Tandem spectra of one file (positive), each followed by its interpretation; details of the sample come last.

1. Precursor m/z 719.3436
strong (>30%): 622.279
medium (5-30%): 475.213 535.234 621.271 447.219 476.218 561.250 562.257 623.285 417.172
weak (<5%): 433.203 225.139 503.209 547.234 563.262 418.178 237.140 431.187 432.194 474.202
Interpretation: No confident match or formula. Energy setting: 27.5.

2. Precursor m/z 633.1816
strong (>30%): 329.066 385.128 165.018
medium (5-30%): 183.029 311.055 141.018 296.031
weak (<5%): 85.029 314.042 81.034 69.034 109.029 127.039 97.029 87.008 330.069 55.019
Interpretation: C30H33O15+; most likely C30H32O15 as [M+H]+. No structure assigned. Estimated probability 0.97. Energy setting: 27.5.
Annotated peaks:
  385.128 C21H21O7+
  329.066 C17H13O7+
  311.055 C17H11O6+
  183.029 C8H7O5+
  165.018 C8H5O4+
  141.018 C6H5O4+
  85.029 C4H5O2+
  81.034 C5H5O+

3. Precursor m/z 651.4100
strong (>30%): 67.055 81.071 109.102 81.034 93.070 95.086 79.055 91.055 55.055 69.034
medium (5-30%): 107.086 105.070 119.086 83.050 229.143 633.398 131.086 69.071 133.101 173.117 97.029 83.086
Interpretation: Ion formula C36H59O10+; adduct and structure open. Estimated probability 0.99. Energy setting: 27.5.
Annotated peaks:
  229.143 C12H21O4+
  173.117 C9H17O3+
  133.101 C10H13+
  131.086 C10H11+
  119.086 C9H11+
  109.102 C8H13+
  107.086 C8H11+
  105.070 C8H9+
  97.029 C5H5O2+
  95.086 C7H11+
  93.070 C7H9+
  91.055 C7H7+
  83.086 C6H11+
  83.050 C5H7O+
  81.071 C6H9+
  81.034 C5H5O+
  79.055 C6H7+
  69.071 C5H9+
  69.034 C4H5O+
  67.055 C5H7+
  55.055 C4H7+

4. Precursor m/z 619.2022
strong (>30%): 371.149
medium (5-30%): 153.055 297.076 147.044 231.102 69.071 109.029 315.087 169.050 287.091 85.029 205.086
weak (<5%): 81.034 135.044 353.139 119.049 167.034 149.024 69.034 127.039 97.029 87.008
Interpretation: C30H35O14+; most likely C30H34O14 as [M+H]+. No structure assigned. Class: Isoflavonoids. Estimated probability 0.97. Energy setting: 27.5.
Annotated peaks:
  371.149 C21H23O6+
  353.139 C21H21O5+
  315.087 C17H15O6+
  297.076 C17H13O5+
  287.091 C16H15O5+
  231.102 C14H15O3+
  205.086 C12H13O3+
  169.050 C8H9O4+
  153.055 C8H9O3+
  147.044 C9H7O2+
  135.044 C8H7O2+
  109.029 C6H5O2+
  85.029 C4H5O2+
  81.034 C5H5O+
  69.071 C5H9+

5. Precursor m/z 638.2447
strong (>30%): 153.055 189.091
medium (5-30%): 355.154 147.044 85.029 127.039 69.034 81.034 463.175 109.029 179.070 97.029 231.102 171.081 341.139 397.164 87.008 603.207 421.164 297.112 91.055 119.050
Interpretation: C30H40NO14+; most likely C30H36O14 as [M+NH4]+. No structure assigned. Estimated probability 0.98. Energy setting: 27.5.
Annotated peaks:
  463.175 C27H27O7+
  355.154 C21H23O5+
  341.139 C20H21O5+
  297.112 C18H17O4+
  231.102 C14H15O3+
  189.091 C12H13O2+
  179.070 C10H11O3+
  171.081 C12H11O+
  153.055 C8H9O3+
  147.044 C9H7O2+
  127.039 C6H7O3+
  119.050 C8H7O+
  109.029 C6H5O2+
  97.029 C5H5O2+
  91.055 C7H7+
  87.008 C3H3O3+
  85.029 C4H5O2+
  81.034 C5H5O+
  69.034 C4H5O+

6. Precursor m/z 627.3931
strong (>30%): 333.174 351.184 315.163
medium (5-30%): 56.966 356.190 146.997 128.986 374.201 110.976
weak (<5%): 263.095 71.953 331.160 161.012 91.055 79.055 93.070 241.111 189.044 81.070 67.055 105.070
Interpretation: Unassigned. Energy setting: 27.5.

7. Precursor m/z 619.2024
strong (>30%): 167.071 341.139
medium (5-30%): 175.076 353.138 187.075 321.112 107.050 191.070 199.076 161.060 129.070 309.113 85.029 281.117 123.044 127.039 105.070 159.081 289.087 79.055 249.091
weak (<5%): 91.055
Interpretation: Ion formula C30H35O14+; adduct and structure open. Class: 2-arylbenzofuran flavonoids. Estimated probability 0.98. Energy setting: 27.5.
Annotated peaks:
  353.138 C21H21O5+
  341.139 C20H21O5+
  321.112 C20H17O4+
  309.113 C19H17O4+
  289.087 C19H13O3+
  281.117 C18H17O3+
  249.091 C17H13O2+
  199.076 C13H11O2+
  191.070 C11H11O3+
  187.075 C12H11O2+
  175.076 C11H11O2+
  167.071 C9H11O3+
  161.060 C10H9O2+
  159.081 C11H11O+
  129.070 C10H9+
  127.039 C6H7O3+
  123.044 C7H7O2+
  107.050 C7H7O+
  105.070 C8H9+
  91.055 C7H7+
  85.029 C4H5O2+
  79.055 C6H7+

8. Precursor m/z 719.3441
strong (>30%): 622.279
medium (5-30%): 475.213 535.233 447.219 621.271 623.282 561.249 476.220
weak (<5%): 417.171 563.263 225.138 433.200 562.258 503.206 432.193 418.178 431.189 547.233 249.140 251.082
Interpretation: No confident match or formula. Energy setting: 27.5.

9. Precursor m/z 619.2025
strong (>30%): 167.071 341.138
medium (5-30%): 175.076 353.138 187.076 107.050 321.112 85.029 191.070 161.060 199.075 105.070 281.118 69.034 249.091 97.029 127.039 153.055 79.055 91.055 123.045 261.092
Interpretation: Ion formula C30H35O14+; adduct and structure open. Class: 2-arylbenzofuran flavonoids. Estimated probability 0.98. Energy setting: 27.5.
Annotated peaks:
  353.138 C21H21O5+
  341.138 C20H21O5+
  281.118 C18H17O3+
  261.092 C18H13O2+
  249.091 C17H13O2+
  199.075 C13H11O2+
  191.070 C11H11O3+
  187.076 C12H11O2+
  175.076 C11H11O2+
  167.071 C9H11O3+
  161.060 C10H9O2+
  153.055 C8H9O3+
  127.039 C6H7O3+
  123.045 C7H7O2+
  107.050 C7H7O+
  105.070 C8H9+
  97.029 C5H5O2+
  91.055 C7H7+
  85.029 C4H5O2+
  79.055 C6H7+
  69.034 C4H5O+

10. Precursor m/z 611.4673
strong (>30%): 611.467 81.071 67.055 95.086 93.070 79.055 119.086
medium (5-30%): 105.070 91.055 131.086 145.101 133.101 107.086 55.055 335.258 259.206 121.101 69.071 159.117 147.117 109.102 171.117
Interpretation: Ion formula C39H63O5+; adduct and structure open. Estimated probability 0.99. Energy setting: 27.5.
Annotated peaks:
  611.467 C39H63O5+ precursor
  335.258 C21H35O3+
  259.206 C18H27O+
  171.117 C13H15+
  159.117 C12H15+
  147.117 C11H15+
  145.101 C11H13+
  133.101 C10H13+
  131.086 C10H11+
  121.101 C9H13+
  119.086 C9H11+
  109.102 C8H13+
  107.086 C8H11+
  105.070 C8H9+
  95.086 C7H11+
  93.070 C7H9+
  91.055 C7H7+
  81.071 C6H9+
  79.055 C6H7+
  69.071 C5H9+
  67.055 C5H7+
  55.055 C4H7+

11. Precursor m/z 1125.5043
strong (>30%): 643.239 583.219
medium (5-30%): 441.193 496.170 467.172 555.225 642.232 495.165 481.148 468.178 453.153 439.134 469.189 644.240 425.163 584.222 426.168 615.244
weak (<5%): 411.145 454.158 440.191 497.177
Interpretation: Unassigned. Energy setting: 27.5.

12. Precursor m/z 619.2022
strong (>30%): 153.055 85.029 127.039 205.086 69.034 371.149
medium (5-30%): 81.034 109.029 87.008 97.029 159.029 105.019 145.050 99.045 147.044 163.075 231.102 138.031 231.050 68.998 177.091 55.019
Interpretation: C30H35O14+; most likely C30H34O14 as [M+H]+. No structure assigned. Estimated probability 0.78. Energy setting: 27.5.
Annotated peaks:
  231.102 C14H15O3+
  231.050 C9H11O7+
  205.086 C12H13O3+
  177.091 C11H13O2+
  163.075 C10H11O2+
  159.029 C6H7O5+
  153.055 C8H9O3+
  147.044 C9H7O2+
  145.050 C6H9O4+
  127.039 C6H7O3+
  109.029 C6H5O2+
  105.019 C3H5O4+
  99.045 C5H7O2+
  97.029 C5H5O2+
  87.008 C3H3O3+
  85.029 C4H5O2+
  81.034 C5H5O+
  69.034 C4H5O+
  68.998 C3HO2+
  55.019 C3H3O+

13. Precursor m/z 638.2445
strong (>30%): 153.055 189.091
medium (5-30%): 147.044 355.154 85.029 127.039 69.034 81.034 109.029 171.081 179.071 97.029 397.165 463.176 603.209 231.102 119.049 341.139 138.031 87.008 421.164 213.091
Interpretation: C30H40NO14+; most likely C30H36O14 as [M+NH4]+. No structure assigned. Estimated probability 0.98. Energy setting: 27.5.
Annotated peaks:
  603.209 C30H35O13+
  463.176 C27H27O7+
  397.165 C23H25O6+
  355.154 C21H23O5+
  341.139 C20H21O5+
  231.102 C14H15O3+
  213.091 C14H13O2+
  189.091 C12H13O2+
  179.071 C10H11O3+
  171.081 C12H11O+
  153.055 C8H9O3+
  147.044 C9H7O2+
  127.039 C6H7O3+
  119.049 C8H7O+
  109.029 C6H5O2+
  97.029 C5H5O2+
  87.008 C3H3O3+
  85.029 C4H5O2+
  81.034 C5H5O+
  69.034 C4H5O+

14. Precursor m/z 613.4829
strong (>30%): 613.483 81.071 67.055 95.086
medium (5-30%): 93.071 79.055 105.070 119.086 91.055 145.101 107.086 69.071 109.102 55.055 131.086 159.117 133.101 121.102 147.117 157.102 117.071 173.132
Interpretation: C39H65O5+; most likely C39H64O5 as [M+H]+. No structure assigned. Class: Glycerolipids. Estimated probability 0.97. Energy setting: 27.5.
Annotated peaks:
  613.483 C39H65O5+ precursor
  173.132 C13H17+
  159.117 C12H15+
  157.102 C12H13+
  147.117 C11H15+
  145.101 C11H13+
  133.101 C10H13+
  131.086 C10H11+
  121.102 C9H13+
  119.086 C9H11+
  117.071 C9H9+
  109.102 C8H13+
  107.086 C8H11+
  105.070 C8H9+
  95.086 C7H11+
  93.071 C7H9+
  91.055 C7H7+
  81.071 C6H9+
  79.055 C6H7+
  69.071 C5H9+
  67.055 C5H7+
  55.055 C4H7+

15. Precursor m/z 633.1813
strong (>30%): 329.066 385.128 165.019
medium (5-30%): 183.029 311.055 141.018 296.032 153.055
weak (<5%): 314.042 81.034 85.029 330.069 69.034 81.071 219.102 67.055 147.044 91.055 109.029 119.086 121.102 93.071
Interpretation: C30H33O15+; most likely C30H32O15 as [M+H]+. No structure assigned. Estimated probability 0.97. Energy setting: 27.5.
Annotated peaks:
  385.128 C21H21O7+
  329.066 C17H13O7+
  311.055 C17H11O6+
  183.029 C8H7O5+
  165.019 C8H5O4+
  153.055 C8H9O3+
  141.018 C6H5O4+

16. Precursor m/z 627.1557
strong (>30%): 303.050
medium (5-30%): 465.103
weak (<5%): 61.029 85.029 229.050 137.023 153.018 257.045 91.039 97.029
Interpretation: Quercetin 3-O-sophoroside, O=c1c(OC2OC(CO)C(O)C(O)C2OC2OC(CO)C(O)C(O)C2O)c(-c2ccc(O)c(O)c2)oc2cc(O)cc(O)c12 or a close isomer (C27H30O17, [M+H]+). Class: Flavonoids. Estimated probability 0.96. Energy setting: 27.5.
Annotated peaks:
  465.103 C21H21O12+
  303.050 C15H11O7+
  85.029 C4H5O2+
  61.029 C2H5O2+
Structure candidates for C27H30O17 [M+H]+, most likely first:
  q-Gal-glu, O=c1c(OC2OC(CO)C(O)C(O)C2O)c(-c2ccc(O)c(O)c2)oc2cc(OC3OC(CO)C(O)C(O)C3O)cc(O)c12 (24%)
  Quercetin 3-gentiobioside, O=c1c(OC2OC(COC3OC(CO)C(O)C(O)C3O)C(O)C(O)C2O)c(-c2ccc(O)c(O)c2)oc2cc(O)cc(O)c12 (7%)
  Quercetin 3-O-sophoroside, O=c1c(OC2OC(CO)C(O)C(O)C2OC2OC(CO)C(O)C(O)C2O)c(-c2ccc(O)c(O)c2)oc2cc(O)cc(O)c12 (7%)
  Quercetin-3,4'-O-di-beta-glucoside, O=c1c(OC2OC(CO)C(O)C(O)C2O)c(-c2ccc(OC3OC(CO)C(O)C(O)C3O)c(O)c2)oc2cc(O)cc(O)c12 (4%)
  Quercetin 3-beta-laminaribioside, O=c1c(OC2OC(CO)C(O)C(OC3OC(CO)C(O)C(O)C3O)C2O)c(-c2ccc(O)c(O)c2)oc2cc(O)cc(O)c12 (4%)
  other (54%)

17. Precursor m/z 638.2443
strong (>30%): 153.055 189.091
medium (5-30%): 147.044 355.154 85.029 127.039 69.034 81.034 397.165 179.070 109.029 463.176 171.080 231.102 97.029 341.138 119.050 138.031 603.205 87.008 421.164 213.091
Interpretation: C30H40NO14+; most likely C30H36O14 as [M+NH4]+. No structure assigned. Estimated probability 0.98. Energy setting: 27.5.
Annotated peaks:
  463.176 C27H27O7+
  397.165 C23H25O6+
  355.154 C21H23O5+
  231.102 C14H15O3+
  213.091 C14H13O2+
  189.091 C12H13O2+
  179.070 C10H11O3+
  171.080 C12H11O+
  153.055 C8H9O3+
  147.044 C9H7O2+
  127.039 C6H7O3+
  119.050 C8H7O+
  109.029 C6H5O2+
  97.029 C5H5O2+
  87.008 C3H3O3+
  85.029 C4H5O2+
  81.034 C5H5O+
  69.034 C4H5O+

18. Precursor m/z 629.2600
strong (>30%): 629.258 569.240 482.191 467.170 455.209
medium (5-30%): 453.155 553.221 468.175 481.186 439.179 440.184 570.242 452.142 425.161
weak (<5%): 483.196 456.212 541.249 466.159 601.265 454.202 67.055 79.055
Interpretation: No annotation. Energy setting: 27.5.

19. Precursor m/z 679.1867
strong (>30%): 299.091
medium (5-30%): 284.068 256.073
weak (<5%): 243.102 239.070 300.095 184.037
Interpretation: Ion formula C31H35O17+; adduct and structure open. Class: Isoflavonoids. Estimated probability 1.00. Energy setting: 27.5.
Annotated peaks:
  299.091 C17H15O5+
  284.068 C16H12O5+•
  243.102 C15H15O3+

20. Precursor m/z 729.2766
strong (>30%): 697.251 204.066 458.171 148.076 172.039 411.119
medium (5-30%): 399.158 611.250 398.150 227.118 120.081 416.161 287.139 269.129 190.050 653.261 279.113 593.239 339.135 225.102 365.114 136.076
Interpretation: Tentative: Sao-PxB (C38H40N4O11, [M+H]+), C=CC1=C(C)C(=Cc2[nH]c(C3c4[nH]c(Cc5[nH]c(C=O)c(C)c5CCOC(=O)CC(=O)O)c(C)c4C(=O)C3C(=O)OC)c(CCC(=O)O)c2C)NC1=O, or a close isomer. Energy setting: 27.5.
Annotated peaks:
  697.251 C37H37N4O10+
  653.261 C36H37N4O8+
  593.239 C33H37O10+
  458.171 C26H24N3O5+
  416.161 C24H22N3O4+
  411.119 C21H19N2O7+
  399.158 C24H21N3O3+•
  398.150 C24H20N3O3+
  365.114 C20H17N2O5+
  339.135 C19H19N2O4+
  287.139 C16H19N2O3+
  279.113 C17H15N2O2+
  269.129 C16H17N2O2+
  227.118 C14H15N2O+
  204.066 C11H10NO3+
  190.050 C10H8NO3+
  172.039 C10H6NO2+
  148.076 C9H10NO+
  136.076 C8H10NO+

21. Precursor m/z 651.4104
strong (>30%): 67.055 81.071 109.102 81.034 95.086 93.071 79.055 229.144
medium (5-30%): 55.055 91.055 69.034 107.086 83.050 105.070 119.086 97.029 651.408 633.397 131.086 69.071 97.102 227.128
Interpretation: Ion formula C36H59O10+; adduct and structure open. Estimated probability 0.99. Energy setting: 27.5.
Annotated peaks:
  651.408 C36H59O10+ precursor
  229.144 C12H21O4+
  227.128 C12H19O4+
  131.086 C10H11+
  119.086 C9H11+
  109.102 C8H13+
  107.086 C8H11+
  105.070 C8H9+
  97.102 C7H13+
  97.029 C5H5O2+
  95.086 C7H11+
  93.071 C7H9+
  91.055 C7H7+
  83.050 C5H7O+
  81.071 C6H9+
  81.034 C5H5O+
  79.055 C6H7+
  69.071 C5H9+
  69.034 C4H5O+
  67.055 C5H7+
  55.055 C4H7+

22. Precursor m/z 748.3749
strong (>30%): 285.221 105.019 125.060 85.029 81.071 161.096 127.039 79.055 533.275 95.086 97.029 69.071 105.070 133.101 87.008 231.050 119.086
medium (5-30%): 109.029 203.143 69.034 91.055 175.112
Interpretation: C35H58NO16+; most likely C35H54O16 as [M+NH4]+. No structure assigned. Estimated probability 0.97. Energy setting: 27.5.
Annotated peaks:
  285.221 C20H29O+
  231.050 C9H11O7+
  203.143 C14H19O+
  175.112 C12H15O+
  161.096 C11H13O+
  133.101 C10H13+
  127.039 C6H7O3+
  125.060 C7H9O2+
  119.086 C9H11+
  109.029 C6H5O2+
  105.070 C8H9+
  105.019 C3H5O4+
  97.029 C5H5O2+
  95.086 C7H11+
  91.055 C7H7+
  87.008 C3H3O3+
  85.029 C4H5O2+
  81.071 C6H9+
  79.055 C6H7+
  69.071 C5H9+
  69.034 C4H5O+

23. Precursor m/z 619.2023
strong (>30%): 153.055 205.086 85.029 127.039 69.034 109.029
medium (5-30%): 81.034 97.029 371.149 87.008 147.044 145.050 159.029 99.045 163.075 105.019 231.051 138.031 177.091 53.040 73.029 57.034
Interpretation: C30H35O14+; most likely C30H34O14 as [M+H]+. No structure assigned. Estimated probability 0.78. Energy setting: 27.5.
Annotated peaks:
  371.149 C21H23O6+
  231.051 C9H11O7+
  205.086 C12H13O3+
  177.091 C11H13O2+
  163.075 C10H11O2+
  159.029 C6H7O5+
  153.055 C8H9O3+
  147.044 C9H7O2+
  145.050 C6H9O4+
  127.039 C6H7O3+
  109.029 C6H5O2+
  105.019 C3H5O4+
  99.045 C5H7O2+
  97.029 C5H5O2+
  87.008 C3H3O3+
  85.029 C4H5O2+
  81.034 C5H5O+
  73.029 C3H5O2+
  69.034 C4H5O+
  57.034 C3H5O+
  53.040 C4H5+

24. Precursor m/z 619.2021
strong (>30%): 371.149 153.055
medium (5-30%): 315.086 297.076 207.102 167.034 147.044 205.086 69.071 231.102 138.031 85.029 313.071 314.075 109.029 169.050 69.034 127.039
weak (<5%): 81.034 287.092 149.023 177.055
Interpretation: C30H35O14+; most likely C30H34O14 as [M+H]+. No structure assigned. Class: Isoflavonoids. Estimated probability 0.96. Energy setting: 27.5.
Annotated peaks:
  371.149 C21H23O6+
  313.071 C17H13O6+
  297.076 C17H13O5+
  287.092 C16H15O5+
  231.102 C14H15O3+
  207.102 C12H15O3+
  205.086 C12H13O3+
  177.055 C10H9O3+
  169.050 C8H9O4+
  167.034 C8H7O4+
  153.055 C8H9O3+
  149.023 C8H5O3+
  147.044 C9H7O2+
  127.039 C6H7O3+
  109.029 C6H5O2+
  85.029 C4H5O2+
  81.034 C5H5O+
  69.071 C5H9+
  69.034 C4H5O+

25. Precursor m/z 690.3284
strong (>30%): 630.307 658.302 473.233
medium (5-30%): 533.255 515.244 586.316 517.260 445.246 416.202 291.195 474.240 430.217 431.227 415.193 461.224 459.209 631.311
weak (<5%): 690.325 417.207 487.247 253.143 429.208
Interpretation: Not annotated. Energy setting: 27.5.

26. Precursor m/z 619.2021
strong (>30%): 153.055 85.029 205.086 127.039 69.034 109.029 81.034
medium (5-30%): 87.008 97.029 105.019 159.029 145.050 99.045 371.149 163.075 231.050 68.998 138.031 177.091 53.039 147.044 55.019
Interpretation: C30H35O14+; most likely C30H34O14 as [M+H]+. No structure assigned. Estimated probability 0.78. Energy setting: 27.5.
Annotated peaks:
  371.149 C21H23O6+
  231.050 C9H11O7+
  205.086 C12H13O3+
  177.091 C11H13O2+
  163.075 C10H11O2+
  159.029 C6H7O5+
  153.055 C8H9O3+
  147.044 C9H7O2+
  145.050 C6H9O4+
  127.039 C6H7O3+
  109.029 C6H5O2+
  105.019 C3H5O4+
  99.045 C5H7O2+
  97.029 C5H5O2+
  87.008 C3H3O3+
  85.029 C4H5O2+
  81.034 C5H5O+
  69.034 C4H5O+
  68.998 C3HO2+
  55.019 C3H3O+
  53.039 C4H5+

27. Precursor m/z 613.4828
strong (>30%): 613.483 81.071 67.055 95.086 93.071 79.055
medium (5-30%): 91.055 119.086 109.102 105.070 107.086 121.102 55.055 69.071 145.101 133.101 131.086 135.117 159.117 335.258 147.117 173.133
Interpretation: C39H65O5+; most likely C39H64O5 as [M+H]+. No structure assigned. Class: Glycerolipids. Estimated probability 0.98. Energy setting: 27.5.
Annotated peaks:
  613.483 C39H65O5+ precursor
  173.133 C13H17+
  159.117 C12H15+
  147.117 C11H15+
  145.101 C11H13+
  135.117 C10H15+
  133.101 C10H13+
  131.086 C10H11+
  121.102 C9H13+
  119.086 C9H11+
  109.102 C8H13+
  107.086 C8H11+
  105.070 C8H9+
  95.086 C7H11+
  93.071 C7H9+
  91.055 C7H7+
  81.071 C6H9+
  79.055 C6H7+
  69.071 C5H9+
  67.055 C5H7+
  55.055 C4H7+

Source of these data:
Species named by the depositors: Pterocarpus macrocarpus
Instrument: Q Exactive
Project: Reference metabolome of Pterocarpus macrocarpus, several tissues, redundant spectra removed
